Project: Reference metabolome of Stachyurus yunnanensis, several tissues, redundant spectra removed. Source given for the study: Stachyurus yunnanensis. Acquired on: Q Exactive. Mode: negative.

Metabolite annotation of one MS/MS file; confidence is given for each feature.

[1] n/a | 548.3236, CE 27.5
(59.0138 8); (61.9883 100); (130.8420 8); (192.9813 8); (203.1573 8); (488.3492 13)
Unknown.

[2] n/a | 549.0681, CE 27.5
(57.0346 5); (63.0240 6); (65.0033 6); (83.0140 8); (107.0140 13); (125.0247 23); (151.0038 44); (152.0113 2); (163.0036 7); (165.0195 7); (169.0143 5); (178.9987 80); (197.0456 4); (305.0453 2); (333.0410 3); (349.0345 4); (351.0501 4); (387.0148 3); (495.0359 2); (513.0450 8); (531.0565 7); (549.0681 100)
C27H17O13-; most likely C27H18O13 as [M-H]-. No structure assigned.
Peak formulas, by exact mass: m/z 57.0346 C3H5O-; m/z 63.0240 C5H3-; m/z 65.0033 C4HO-; m/z 83.0140 C4H3O2-; m/z 125.0247 C6H5O3-; m/z 165.0195 C8H5O4-; m/z 169.0143 C7H5O5-; m/z 351.0501 C19H11O7-; m/z 531.0565 C27H15O12-; m/z 549.0681 C27H17O13- precursor
Possible structures for C27H18O13 [M-H]- (probability): 31% CC(=O)c1c(C)c(C(=O)C2(O)COc3cc(O)c(O)cc3C2=O)cc2c(=O)c3c(C(=O)O)c(O)c(O)cc3oc12; 69% other

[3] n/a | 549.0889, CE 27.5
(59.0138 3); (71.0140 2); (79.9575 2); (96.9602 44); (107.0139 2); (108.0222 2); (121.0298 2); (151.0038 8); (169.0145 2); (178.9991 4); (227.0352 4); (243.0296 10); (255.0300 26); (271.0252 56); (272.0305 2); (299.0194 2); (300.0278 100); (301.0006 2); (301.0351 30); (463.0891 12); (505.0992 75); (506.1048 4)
C24H21O15-; most likely C24H22O15 as [M-H]-. No structure assigned.
Peak formulas, by exact mass: m/z 243.0296 C13H7O5-; m/z 300.0278 C15H8O7-•; m/z 301.0351 C15H9O7-; m/z 463.0891 C21H19O12-; m/z 505.0992 C23H21O13-
Possible structures for C24H22O15 [M-H]- (probability): 30% Quercetin 3-O-malonylglucoside, O=C(O)CC(=O)OCC1OC(Oc2c(-c3ccc(O)c(O)c3)oc3cc(O)cc(O)c3c2=O)C(O)C(O)C1O; 8% O=C(O)CC(=O)OC1C(Oc2c(-c3ccc(O)c(O)c3)oc3cc(O)cc(O)c3c2=O)OC(CO)C(O)C1O; 6% O=C(O)CC(=O)OC1C(O)C(CO)OC(Oc2c(-c3ccc(O)c(O)c3)oc3cc(O)cc(O)c3c2=O)C1O; 56% other

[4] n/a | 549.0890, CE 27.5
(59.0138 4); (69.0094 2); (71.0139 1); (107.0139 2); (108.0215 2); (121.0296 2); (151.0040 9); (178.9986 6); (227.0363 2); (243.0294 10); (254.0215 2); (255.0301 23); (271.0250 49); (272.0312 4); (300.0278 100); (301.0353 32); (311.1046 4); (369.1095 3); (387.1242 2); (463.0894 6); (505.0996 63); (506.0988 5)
C24H21O15-; most likely C24H22O15 as [M-H]-. No structure assigned. Class: Flavonoids.
Peak formulas, by exact mass: m/z 243.0294 C13H7O5-; m/z 300.0278 C15H8O7-•; m/z 301.0353 C15H9O7-; m/z 463.0894 C21H19O12-; m/z 505.0996 C23H21O13-
Possible structures for C24H22O15 [M-H]- (probability): 30% Quercetin 3-O-malonylglucoside, O=C(O)CC(=O)OCC1OC(Oc2c(-c3ccc(O)c(O)c3)oc3cc(O)cc(O)c3c2=O)C(O)C(O)C1O; 8% O=C(O)CC(=O)OC1C(Oc2c(-c3ccc(O)c(O)c3)oc3cc(O)cc(O)c3c2=O)OC(CO)C(O)C1O; 6% O=C(O)CC(=O)OC1C(O)C(CO)OC(Oc2c(-c3ccc(O)c(O)c3)oc3cc(O)cc(O)c3c2=O)C1O; 56% other

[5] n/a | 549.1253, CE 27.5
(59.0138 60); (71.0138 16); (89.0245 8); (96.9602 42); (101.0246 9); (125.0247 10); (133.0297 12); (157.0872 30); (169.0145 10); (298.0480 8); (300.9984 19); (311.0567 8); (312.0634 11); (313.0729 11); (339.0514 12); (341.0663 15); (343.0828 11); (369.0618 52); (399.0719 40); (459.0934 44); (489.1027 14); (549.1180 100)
No confident match or formula.

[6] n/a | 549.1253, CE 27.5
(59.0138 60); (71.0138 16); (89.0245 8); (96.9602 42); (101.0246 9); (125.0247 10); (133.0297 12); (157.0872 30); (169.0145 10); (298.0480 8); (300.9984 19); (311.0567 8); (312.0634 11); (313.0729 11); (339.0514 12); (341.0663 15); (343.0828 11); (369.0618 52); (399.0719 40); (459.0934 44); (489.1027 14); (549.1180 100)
Unassigned.

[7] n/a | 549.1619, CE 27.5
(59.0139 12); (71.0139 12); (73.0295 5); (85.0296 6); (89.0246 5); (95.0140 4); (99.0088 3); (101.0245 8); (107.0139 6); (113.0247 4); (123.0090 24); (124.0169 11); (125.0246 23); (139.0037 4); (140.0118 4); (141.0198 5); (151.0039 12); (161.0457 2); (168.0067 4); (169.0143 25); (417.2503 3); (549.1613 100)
C26H29O13-; most likely C26H30O13 as [M-H]-. No structure assigned.
Peak formulas, by exact mass: m/z 59.0139 C2H3O2-; m/z 71.0139 C3H3O2-; m/z 73.0295 C3H5O2-; m/z 85.0296 C4H5O2-; m/z 89.0246 C3H5O3-; m/z 95.0140 C5H3O2-; m/z 99.0088 C4H3O3-; m/z 101.0245 C4H5O3-; m/z 113.0247 C5H5O3-; m/z 124.0169 C6H4O3-•; m/z 125.0246 C6H5O3-; m/z 140.0118 C6H4O4-•; m/z 141.0198 C6H5O4-; m/z 161.0457 C6H9O5-; m/z 168.0067 C7H4O5-•; m/z 169.0143 C7H5O5-; m/z 549.1613 C26H29O13- precursor

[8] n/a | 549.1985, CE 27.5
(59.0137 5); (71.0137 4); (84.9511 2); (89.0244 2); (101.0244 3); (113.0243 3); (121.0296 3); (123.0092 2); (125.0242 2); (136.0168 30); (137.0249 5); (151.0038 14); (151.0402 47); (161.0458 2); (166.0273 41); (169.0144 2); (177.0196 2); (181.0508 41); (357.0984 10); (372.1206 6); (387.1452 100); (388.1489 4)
C27H33O12-; most likely C27H34O12 as [M-H]-. No structure assigned. Class: Lignan glycosides.
Peak formulas, by exact mass: m/z 59.0137 C2H3O2-; m/z 136.0168 C7H4O3-•; m/z 137.0249 C7H5O3-; m/z 151.0402 C8H7O3-; m/z 166.0273 C8H6O4-•; m/z 181.0508 C9H9O4-; m/z 357.0984 C19H17O7-; m/z 387.1452 C21H23O7-
Possible structures for C27H34O12 [M-H]- (probability): 16% Eucommin A, COc1cc(C2OCC3C(c4cc(OC)c(OC5OC(CO)C(O)C(O)C5O)c(OC)c4)OCC23)ccc1O; 6% Isoeucommin A, COc1cc(C2OCC3C(c4cc(OC)c(O)c(OC)c4)OCC23)ccc1OC1OC(CO)C(O)C(O)C1O; 78% other

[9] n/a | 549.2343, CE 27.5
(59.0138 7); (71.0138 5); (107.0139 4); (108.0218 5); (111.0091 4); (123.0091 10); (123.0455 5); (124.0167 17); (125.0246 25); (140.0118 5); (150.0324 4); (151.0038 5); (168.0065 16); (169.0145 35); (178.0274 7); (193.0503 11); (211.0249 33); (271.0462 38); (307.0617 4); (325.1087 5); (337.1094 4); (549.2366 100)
C28H37O11-; most likely C28H38O11 as [M-H]-. No structure assigned.
Peak formulas, by exact mass: m/z 59.0138 C2H3O2-; m/z 71.0138 C3H3O2-; m/z 108.0218 C6H4O2-•; m/z 111.0091 C5H3O3-; m/z 123.0455 C7H7O2-; m/z 124.0167 C6H4O3-•; m/z 125.0246 C6H5O3-; m/z 140.0118 C6H4O4-•; m/z 150.0324 C8H6O3-•; m/z 168.0065 C7H4O5-•; m/z 169.0145 C7H5O5-; m/z 178.0274 C9H6O4-•; m/z 193.0503 C10H9O4-; m/z 211.0249 C9H7O6-; m/z 271.0462 C11H11O8-; m/z 325.1087 C19H17O5-; m/z 549.2366 C28H37O11- precursor

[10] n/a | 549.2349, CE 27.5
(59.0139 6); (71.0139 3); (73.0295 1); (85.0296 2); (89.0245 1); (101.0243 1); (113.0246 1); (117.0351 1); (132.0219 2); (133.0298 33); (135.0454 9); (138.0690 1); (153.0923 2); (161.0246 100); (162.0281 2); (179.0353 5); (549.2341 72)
C28H37O11-; most likely C28H38O11 as [M-H]-. No structure assigned.
Peak formulas, by exact mass: m/z 59.0139 C2H3O2-; m/z 133.0298 C8H5O2-; m/z 135.0454 C8H7O2-; m/z 161.0246 C9H5O3-; m/z 179.0353 C9H7O4-; m/z 549.2341 C28H37O11- precursor
Possible structures for C28H38O11 [M-H]- (probability): 10% CC(C=CC1(O)C(C)CC(=O)CC1(C)C)OC1OC(COC(=O)C=Cc2ccc(O)c(O)c2)C(O)C(O)C1O; 90% other

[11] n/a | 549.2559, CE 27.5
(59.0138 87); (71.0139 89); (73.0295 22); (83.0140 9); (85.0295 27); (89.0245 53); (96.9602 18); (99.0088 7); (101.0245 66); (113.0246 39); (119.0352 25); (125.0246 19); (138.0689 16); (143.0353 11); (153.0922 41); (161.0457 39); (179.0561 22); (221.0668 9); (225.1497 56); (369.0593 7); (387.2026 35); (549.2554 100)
Composition C25H41O13-; not identified further.
Peak formulas, by exact mass: m/z 59.0138 C2H3O2-; m/z 71.0139 C3H3O2-; m/z 73.0295 C3H5O2-; m/z 83.0140 C4H3O2-; m/z 85.0295 C4H5O2-; m/z 89.0245 C3H5O3-; m/z 99.0088 C4H3O3-; m/z 101.0245 C4H5O3-; m/z 113.0246 C5H5O3-; m/z 119.0352 C4H7O4-; m/z 125.0246 C6H5O3-; m/z 138.0689 C8H10O2-•; m/z 143.0353 C6H7O4-; m/z 153.0922 C9H13O2-; m/z 161.0457 C6H9O5-; m/z 179.0561 C6H11O6-; m/z 221.0668 C8H13O7-; m/z 225.1497 C13H21O3-; m/z 387.2026 C19H31O8-; m/z 549.2554 C25H41O13- precursor

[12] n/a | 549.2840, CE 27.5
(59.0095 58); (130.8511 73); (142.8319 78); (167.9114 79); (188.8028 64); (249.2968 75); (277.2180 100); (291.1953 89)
Not annotated.

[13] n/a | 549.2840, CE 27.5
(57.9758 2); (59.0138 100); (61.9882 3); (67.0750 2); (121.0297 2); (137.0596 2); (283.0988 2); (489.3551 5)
No annotation.

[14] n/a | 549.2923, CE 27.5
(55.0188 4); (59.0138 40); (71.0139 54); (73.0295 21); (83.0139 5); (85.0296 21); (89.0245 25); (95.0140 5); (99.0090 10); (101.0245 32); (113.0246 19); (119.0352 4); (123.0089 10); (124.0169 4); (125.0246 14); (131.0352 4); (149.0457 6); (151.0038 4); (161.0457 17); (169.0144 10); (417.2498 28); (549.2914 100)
C26H45O12-; most likely C26H46O12 as [M-H]-. No structure assigned.
Peak formulas, by exact mass: m/z 55.0188 C3H3O-; m/z 59.0138 C2H3O2-; m/z 71.0139 C3H3O2-; m/z 73.0295 C3H5O2-; m/z 83.0139 C4H3O2-; m/z 85.0296 C4H5O2-; m/z 89.0245 C3H5O3-; m/z 95.0140 C5H3O2-; m/z 99.0090 C4H3O3-; m/z 101.0245 C4H5O3-; m/z 113.0246 C5H5O3-; m/z 119.0352 C4H7O4-; m/z 125.0246 C6H5O3-; m/z 131.0352 C5H7O4-; m/z 149.0457 C5H9O5-; m/z 161.0457 C6H9O5-; m/z 169.0144 C7H5O5-; m/z 417.2498 C21H37O8-; m/z 549.2914 C26H45O12- precursor

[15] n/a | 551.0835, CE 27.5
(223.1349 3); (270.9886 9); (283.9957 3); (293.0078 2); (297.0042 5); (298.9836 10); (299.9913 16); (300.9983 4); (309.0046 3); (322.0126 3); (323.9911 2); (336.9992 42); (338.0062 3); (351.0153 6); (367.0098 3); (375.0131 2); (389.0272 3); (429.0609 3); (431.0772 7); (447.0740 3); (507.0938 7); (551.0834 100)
Formula only (level 4): C27H20O13, [M-H]-.
Peak formulas, by exact mass: m/z 429.0609 C24H13O8-; m/z 431.0772 C24H15O8-; m/z 447.0740 C24H15O9-; m/z 507.0938 C26H19O11-; m/z 551.0834 C27H19O13- precursor

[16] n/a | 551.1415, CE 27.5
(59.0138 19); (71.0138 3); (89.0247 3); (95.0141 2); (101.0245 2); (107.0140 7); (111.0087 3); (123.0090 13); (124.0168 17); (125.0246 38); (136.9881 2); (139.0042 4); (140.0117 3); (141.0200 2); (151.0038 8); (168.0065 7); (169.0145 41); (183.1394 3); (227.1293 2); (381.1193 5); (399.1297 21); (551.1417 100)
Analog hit: a known compound | CCCCC(OC1OC(COC(=O)c2cc(O)c(O)c(O)c2)C(OC(=O)c2cc(O)c(O)c(O)c2)C(O)C1O)C(C)CC(=O)O | [M-H]- | delta -88.0524 | -C4H8O2. 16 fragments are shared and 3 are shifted. Ion C25H27O14-, neutral C25H28O14. The link is tentative.
Peak formulas, by exact mass: m/z 59.0138 C2H3O2-; m/z 89.0247 C3H5O3-; m/z 95.0141 C5H3O2-; m/z 101.0245 C4H5O3-; m/z 125.0246 C6H5O3-; m/z 168.0065 C7H4O5-•; m/z 169.0145 C7H5O5-; m/z 381.1193 C18H21O9-; m/z 399.1297 C18H23O10-; m/z 551.1417 C25H27O14- precursor

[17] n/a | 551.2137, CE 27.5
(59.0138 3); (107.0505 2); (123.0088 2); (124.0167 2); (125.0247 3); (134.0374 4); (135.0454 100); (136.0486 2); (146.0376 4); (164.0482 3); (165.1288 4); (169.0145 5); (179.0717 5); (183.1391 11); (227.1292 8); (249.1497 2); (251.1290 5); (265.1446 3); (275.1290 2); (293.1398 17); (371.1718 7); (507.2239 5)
C27H35O12-; most likely C27H36O12 as [M-H]-. No structure assigned.
Peak formulas, by exact mass: m/z 135.0454 C8H7O2-; m/z 169.0145 C7H5O5-; m/z 179.0717 C10H11O3-; m/z 183.1391 C11H19O2-; m/z 227.1292 C12H19O4-; m/z 251.1290 C14H19O4-; m/z 293.1398 C16H21O5-; m/z 371.1718 C18H27O8-; m/z 507.2239 C26H35O10-

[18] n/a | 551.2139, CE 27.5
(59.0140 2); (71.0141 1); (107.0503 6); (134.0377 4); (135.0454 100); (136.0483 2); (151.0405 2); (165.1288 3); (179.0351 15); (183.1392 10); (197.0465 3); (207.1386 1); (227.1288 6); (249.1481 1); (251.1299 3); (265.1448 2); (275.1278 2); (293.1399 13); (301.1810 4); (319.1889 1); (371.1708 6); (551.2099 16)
C27H35O12-; most likely C27H36O12 as [M-H]-. No structure assigned.
Peak formulas, by exact mass: m/z 107.0503 C7H7O-; m/z 135.0454 C8H7O2-; m/z 179.0351 C9H7O4-; m/z 183.1392 C11H19O2-; m/z 227.1288 C12H19O4-; m/z 293.1399 C16H21O5-; m/z 371.1708 C18H27O8-; m/z 551.2099 C27H35O12- precursor

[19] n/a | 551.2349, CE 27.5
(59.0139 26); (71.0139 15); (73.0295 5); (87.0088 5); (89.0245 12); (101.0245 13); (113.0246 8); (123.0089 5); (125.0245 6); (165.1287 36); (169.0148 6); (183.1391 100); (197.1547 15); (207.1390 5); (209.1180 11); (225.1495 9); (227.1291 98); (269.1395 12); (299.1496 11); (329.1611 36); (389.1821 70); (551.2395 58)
Unknown.

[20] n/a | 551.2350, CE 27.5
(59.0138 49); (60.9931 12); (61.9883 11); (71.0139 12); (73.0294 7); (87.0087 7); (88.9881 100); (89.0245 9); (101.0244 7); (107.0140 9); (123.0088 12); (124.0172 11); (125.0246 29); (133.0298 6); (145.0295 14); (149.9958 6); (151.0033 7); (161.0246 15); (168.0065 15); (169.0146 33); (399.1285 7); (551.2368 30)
Formula only (level 4): ion C24H39O14-; adduct uncertain.
Peak formulas, by exact mass: m/z 59.0138 C2H3O2-; m/z 60.9931 CHO3-; m/z 71.0139 C3H3O2-; m/z 73.0294 C3H5O2-; m/z 87.0087 C3H3O3-; m/z 88.9881 C2HO4-; m/z 89.0245 C3H5O3-; m/z 101.0244 C4H5O3-; m/z 124.0172 C6H4O3-•; m/z 125.0246 C6H5O3-; m/z 133.0298 C8H5O2-; m/z 145.0295 C9H5O2-; m/z 161.0246 C9H5O3-; m/z 168.0065 C7H4O5-•; m/z 169.0146 C7H5O5-; m/z 551.2368 C24H39O14- precursor

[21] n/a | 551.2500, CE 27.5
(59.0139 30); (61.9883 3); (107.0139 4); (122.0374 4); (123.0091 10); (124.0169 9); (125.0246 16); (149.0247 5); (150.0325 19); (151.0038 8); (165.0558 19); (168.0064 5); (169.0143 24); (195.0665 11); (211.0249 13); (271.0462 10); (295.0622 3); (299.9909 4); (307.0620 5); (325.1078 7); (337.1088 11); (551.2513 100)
Composition C28H39O11-; not identified further.
Peak formulas, by exact mass: m/z 59.0139 C2H3O2-; m/z 122.0374 C7H6O2-•; m/z 124.0169 C6H4O3-•; m/z 125.0246 C6H5O3-; m/z 149.0247 C8H5O3-; m/z 150.0325 C8H6O3-•; m/z 165.0558 C9H9O3-; m/z 168.0064 C7H4O5-•; m/z 169.0143 C7H5O5-; m/z 195.0665 C10H11O4-; m/z 211.0249 C9H7O6-; m/z 271.0462 C11H11O8-; m/z 295.0622 C17H11O5-; m/z 551.2513 C28H39O11- precursor

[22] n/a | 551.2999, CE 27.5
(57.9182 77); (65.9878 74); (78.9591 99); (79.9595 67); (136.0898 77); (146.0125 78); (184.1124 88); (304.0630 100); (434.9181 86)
No confident match or formula.

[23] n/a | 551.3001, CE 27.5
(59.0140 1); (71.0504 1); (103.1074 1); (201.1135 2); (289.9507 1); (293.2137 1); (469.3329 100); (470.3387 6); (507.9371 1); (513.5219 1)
No confident match or formula.

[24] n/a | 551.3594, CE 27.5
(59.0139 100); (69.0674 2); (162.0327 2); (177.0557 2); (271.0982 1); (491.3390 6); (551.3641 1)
Composition C31H51O8-; not identified further.
Peak formulas, by exact mass: m/z 59.0139 C2H3O2-; m/z 491.3390 C29H47O6-; m/z 551.3641 C31H51O8- precursor
Possible structures for C30H50O6 [M+HCOO]- (probability): 11% Penicisteroid G, CC(=O)OC1CC2C3C(O)C(O)C4(O)CC(O)CCC4(C)C3CCC2(C)C1C(C)C=CC(C)C(C)C; 89% other

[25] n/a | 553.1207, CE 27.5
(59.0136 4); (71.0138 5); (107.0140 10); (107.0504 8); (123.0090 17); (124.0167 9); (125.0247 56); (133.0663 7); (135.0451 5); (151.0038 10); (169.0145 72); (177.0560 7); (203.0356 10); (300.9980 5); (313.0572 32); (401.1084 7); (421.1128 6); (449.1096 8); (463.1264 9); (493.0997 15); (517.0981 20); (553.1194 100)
Composition C24H25O15-; not identified further.
Peak formulas, by exact mass: m/z 59.0136 C2H3O2-; m/z 71.0138 C3H3O2-; m/z 107.0504 C7H7O-; m/z 124.0167 C6H4O3-•; m/z 125.0247 C6H5O3-; m/z 133.0663 C9H9O-; m/z 135.0451 C8H7O2-; m/z 169.0145 C7H5O5-; m/z 177.0560 C10H9O3-; m/z 203.0356 C11H7O4-; m/z 313.0572 C13H13O9-; m/z 401.1084 C17H21O11-; m/z 449.1096 C21H21O11-; m/z 463.1264 C22H23O11-; m/z 493.0997 C22H21O13-; m/z 517.0981 C24H21O13-; m/z 553.1194 C24H25O15- precursor
